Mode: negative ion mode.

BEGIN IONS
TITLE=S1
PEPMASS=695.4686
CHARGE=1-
279.232 999 C18H31O2-
152.995 328 C3H6O5P-
280.237 173
281.253 126
695.468 108 precursor
415.228 85 C21H36O6P-
433.240 81
277.215 64
417.241 52 C21H38O6P-
324.677 46
416.236 39
281.234 33
281.329 24
278.226 22
413.027 22
END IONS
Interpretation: Level 3: PA 18:2_18:2 | C39H69O8P | [M-H]-. Retention time: 4.7 min. Collision energy 20.

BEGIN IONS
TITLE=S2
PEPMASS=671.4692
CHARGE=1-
255.232 999 C16H31O2-
152.994 425
279.231 349 C18H31O2-
391.229 293
256.242 184
409.253 83 C23H38O4P-
415.218 62
280.239 60
255.310 36
416.237 31
281.245 29
409.228 29
392.206 28
363.291 26
END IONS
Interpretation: The ion is C37H68O8P-. Class: Glycerophospholipids. Retention time: 4.7 min. Collision energy 20.

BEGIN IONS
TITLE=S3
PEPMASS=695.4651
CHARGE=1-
279.232 999 C18H31O2-
152.995 421
695.470 219 precursor
282.259 140
281.254 113
415.235 112
280.234 83
433.222 70
280.252 68
170.998 54
281.235 49
416.225 45
278.229 43
434.260 37
433.255 36
413.198 29
519.333 26
519.497 25
276.112 23
277.230 21
END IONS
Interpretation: Level 3: PA 18:2_18:2 | C39H69O8P | [M-H]-. Retention time: 4.7 min. Collision energy 20.

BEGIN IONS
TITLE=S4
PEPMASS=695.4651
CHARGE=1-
279.234 999 C18H31O2-
415.223 316
281.250 236 C18H33O2-
152.995 234 C3H6O5P-
695.465 111 precursor
280.239 102
433.243 98
416.225 63
277.220 42
434.238 37
282.252 32
255.239 30
436.237 29
354.119 25
171.001 21
END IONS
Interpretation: PA 18:2_18:2, C39H69O8P, [M-H]-; phosphatidic acid by its class-specific fragments. Retention time: 4.7 min. Collision energy 20.

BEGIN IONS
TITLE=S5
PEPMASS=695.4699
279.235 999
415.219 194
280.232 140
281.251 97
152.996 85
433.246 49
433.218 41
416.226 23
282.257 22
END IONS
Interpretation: Unknown. Retention time: 4.7 min. Collision energy 20.

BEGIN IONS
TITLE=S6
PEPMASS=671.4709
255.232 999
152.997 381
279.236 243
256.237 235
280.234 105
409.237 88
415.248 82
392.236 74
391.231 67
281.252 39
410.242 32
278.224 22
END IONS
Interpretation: Unassigned. Retention time: 4.8 min. Collision energy 20.

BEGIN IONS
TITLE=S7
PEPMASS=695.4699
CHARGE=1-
279.231 999
152.997 319
280.235 165
415.218 145
695.468 107 precursor
417.241 96 C21H38O6P-
433.242 73
281.244 56
419.264 30
162.972 21
415.249 21
END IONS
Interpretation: Head-group and chain ions give phosphatidic acid: PA 18:2_18:2, C39H69O8P, [M-H]-. Retention time: 4.8 min. Collision energy 20.

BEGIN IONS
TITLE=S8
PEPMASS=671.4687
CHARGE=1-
255.232 999 C16H31O2-
152.995 487 C3H6O5P-
391.227 356 C19H36O6P-
671.468 324 precursor
279.236 230
256.235 169
280.231 115
392.228 73
409.227 65
415.222 33
409.246 27
281.252 21
END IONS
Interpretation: The ion is C37H68O8P-. Class: Glycerophospholipids. Retention time: 4.8 min. Collision energy 20.

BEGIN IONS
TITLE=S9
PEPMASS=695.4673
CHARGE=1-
279.232 999 C18H31O2-
281.252 309
280.232 230
152.995 154 C3H6O5P-
416.241 139
695.461 100 precursor
433.245 97
415.221 96
435.231 62 C24H36O5P-
277.208 48
282.254 47
417.234 44
153.999 43
415.151 42 C19H28O8P-
279.266 21
END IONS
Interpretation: Fragments are those of a phosphatidic acid. Mass fits PA 18:2_18:2, C39H69O8P, as [M-H]-. Retention time: 4.8 min. Collision energy 20.

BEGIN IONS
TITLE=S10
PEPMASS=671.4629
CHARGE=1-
255.232 999 C16H31O2-
279.232 311 C18H31O2-
152.995 263 C3H6O5P-
671.472 246 precursor
280.239 142
256.238 107
391.217 75
393.250 62
409.244 54
415.229 32
281.240 29
END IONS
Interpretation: Lipid: PA 16:0_18:2 (C37H69O8P, [M-H]-). Retention time: 4.8 min. Collision energy 20.

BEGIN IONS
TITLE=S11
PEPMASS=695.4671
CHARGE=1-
279.234 999 C18H31O2-
152.995 328 C3H6O5P-
281.253 243
415.226 211 C21H36O6P-
431.371 183
280.241 138
695.458 106 precursor
463.089 84
433.242 72
278.229 44
415.335 37
277.213 33
434.275 32
266.198 23
END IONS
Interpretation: Head-group and chain ions give phosphatidic acid: PA 18:2_18:2, C39H69O8P, [M-H]-. Retention time: 4.8 min. Collision energy 20.

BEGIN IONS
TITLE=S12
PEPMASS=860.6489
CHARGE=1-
814.641 999 C46H88NO10-
815.647 784
816.631 185
410.359 166
850.628 146
814.778 136
860.656 100 precursor
287.925 52
790.373 52
179.057 48 C6H11O6-
669.494 41 C38H69O9-
411.396 30
803.372 30
480.155 29
815.533 28
809.220 27
125.026 25
652.570 21
701.505 21
241.764 20
END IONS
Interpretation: The ion is C47H90NO12-. Class: Sphingolipids. Retention time: 4.8 min. Collision energy 20.

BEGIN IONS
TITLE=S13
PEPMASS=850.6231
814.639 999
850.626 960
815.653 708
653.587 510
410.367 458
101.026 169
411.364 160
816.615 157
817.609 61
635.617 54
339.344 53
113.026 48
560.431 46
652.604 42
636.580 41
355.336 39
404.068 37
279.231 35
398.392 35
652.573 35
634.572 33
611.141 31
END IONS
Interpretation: Not annotated. Retention time: 4.9 min. Collision energy 20.

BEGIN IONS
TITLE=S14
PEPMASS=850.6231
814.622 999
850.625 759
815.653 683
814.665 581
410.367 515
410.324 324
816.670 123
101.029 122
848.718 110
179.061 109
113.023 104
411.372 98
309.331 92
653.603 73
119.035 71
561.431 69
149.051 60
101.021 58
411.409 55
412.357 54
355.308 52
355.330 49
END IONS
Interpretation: No annotation. Retention time: 4.9 min. Collision energy 20.

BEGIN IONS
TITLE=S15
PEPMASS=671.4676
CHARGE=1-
255.233 999 C16H31O2-
152.998 559
391.227 470 C19H36O6P-
279.233 398 C18H31O2-
409.232 228
256.239 196
671.475 194
433.237 143 C21H38O7P-
278.789 97
280.238 77
415.227 56 C21H36O6P-
416.237 55
253.225 40
154.000 36
171.004 27
410.237 25
257.243 23
669.438 22
134.984 20
257.230 20
END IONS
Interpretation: The ion is C37H68O8P-. Class: Glycerophospholipids. Retention time: 4.9 min. Collision energy 20.

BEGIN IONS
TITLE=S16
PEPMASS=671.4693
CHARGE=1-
255.232 999 C16H31O2-
279.235 718
152.995 446 C3H6O5P-
256.238 419
255.249 373
671.461 330 precursor
409.242 222
391.215 104
257.234 99
280.241 91
171.002 70
415.231 63
416.227 62
409.210 47
391.241 46
277.204 42
280.225 37
282.243 36
392.219 36
410.236 33
278.221 30
627.551 30
END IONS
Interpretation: Head-group and chain ions give phosphatidic acid: PA 16:0_18:2, C37H69O8P, [M-H]-. Retention time: 4.9 min. Collision energy 20.

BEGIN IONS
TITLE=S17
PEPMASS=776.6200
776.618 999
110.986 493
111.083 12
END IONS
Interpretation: Unassigned. Retention time: 4.9 min. Collision energy 20.

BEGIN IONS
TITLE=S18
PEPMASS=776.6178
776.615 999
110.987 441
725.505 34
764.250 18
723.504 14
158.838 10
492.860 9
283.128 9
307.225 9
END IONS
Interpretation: Unknown. Retention time: 4.9 min. Collision energy 20.

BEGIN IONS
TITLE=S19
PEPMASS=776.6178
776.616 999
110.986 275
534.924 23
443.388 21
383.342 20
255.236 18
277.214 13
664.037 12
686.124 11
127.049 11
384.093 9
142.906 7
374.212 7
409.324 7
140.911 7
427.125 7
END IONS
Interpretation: No confident match or formula. Retention time: 4.9 min. Collision energy 20.

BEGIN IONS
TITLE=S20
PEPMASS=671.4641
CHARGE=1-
255.233 999 C16H31O2-
152.995 286 C3H6O5P-
279.233 252 C18H31O2-
671.473 181 precursor
391.229 88
152.986 87
409.235 87 C19H38O7P-
280.238 75
256.238 72
281.250 61 C18H33O2-
392.233 53
278.221 41
257.221 32
282.257 25
END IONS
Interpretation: Fragments are those of a phosphatidic acid. Mass fits PA 16:0_18:2, C37H69O8P, as [M-H]-. Retention time: 4.9 min. Collision energy 20.

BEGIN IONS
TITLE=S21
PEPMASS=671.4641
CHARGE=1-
255.231 999
279.235 287
152.996 270 C3H6O5P-
391.230 182
256.243 168
280.235 93
409.224 56
415.234 56
171.005 36
258.844 31
415.196 29
300.922 29
416.232 26
278.227 22
281.248 22
277.208 21
END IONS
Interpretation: [M-H]- of PA 16:0_18:2, C37H69O8P (rule-based lipid annotation). Retention time: 4.9 min. Collision energy 20.

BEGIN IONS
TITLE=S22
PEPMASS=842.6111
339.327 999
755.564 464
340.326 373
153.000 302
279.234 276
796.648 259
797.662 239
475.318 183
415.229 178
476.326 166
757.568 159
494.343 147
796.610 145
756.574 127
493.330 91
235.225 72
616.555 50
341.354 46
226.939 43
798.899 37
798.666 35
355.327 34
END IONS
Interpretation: No annotation. Retention time: 5.0 min. Collision energy 20.

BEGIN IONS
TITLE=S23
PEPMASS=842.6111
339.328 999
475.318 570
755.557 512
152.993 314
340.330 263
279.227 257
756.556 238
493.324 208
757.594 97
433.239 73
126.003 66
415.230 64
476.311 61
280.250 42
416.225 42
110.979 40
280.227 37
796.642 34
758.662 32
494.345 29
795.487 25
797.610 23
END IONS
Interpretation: Not annotated. Retention time: 5.0 min. Collision energy 20.

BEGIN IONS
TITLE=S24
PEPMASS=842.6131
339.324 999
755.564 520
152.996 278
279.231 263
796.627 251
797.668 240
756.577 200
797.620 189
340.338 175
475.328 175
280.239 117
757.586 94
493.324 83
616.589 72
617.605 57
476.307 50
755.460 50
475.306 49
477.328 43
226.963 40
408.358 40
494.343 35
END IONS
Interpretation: Not annotated. Retention time: 5.0 min. Collision energy 20.

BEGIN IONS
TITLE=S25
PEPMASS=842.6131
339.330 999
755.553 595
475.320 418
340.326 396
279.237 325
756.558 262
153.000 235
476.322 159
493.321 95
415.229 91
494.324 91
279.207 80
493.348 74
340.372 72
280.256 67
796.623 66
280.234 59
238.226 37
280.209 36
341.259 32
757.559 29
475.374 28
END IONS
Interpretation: Unassigned. Retention time: 5.0 min. Collision energy 20.

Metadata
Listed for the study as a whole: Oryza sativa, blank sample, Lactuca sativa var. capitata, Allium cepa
Mass spectrometer: Waters Xevo G2 Q-Tof
This injection: organism: Lindera praecox; tissue: fruit
Study: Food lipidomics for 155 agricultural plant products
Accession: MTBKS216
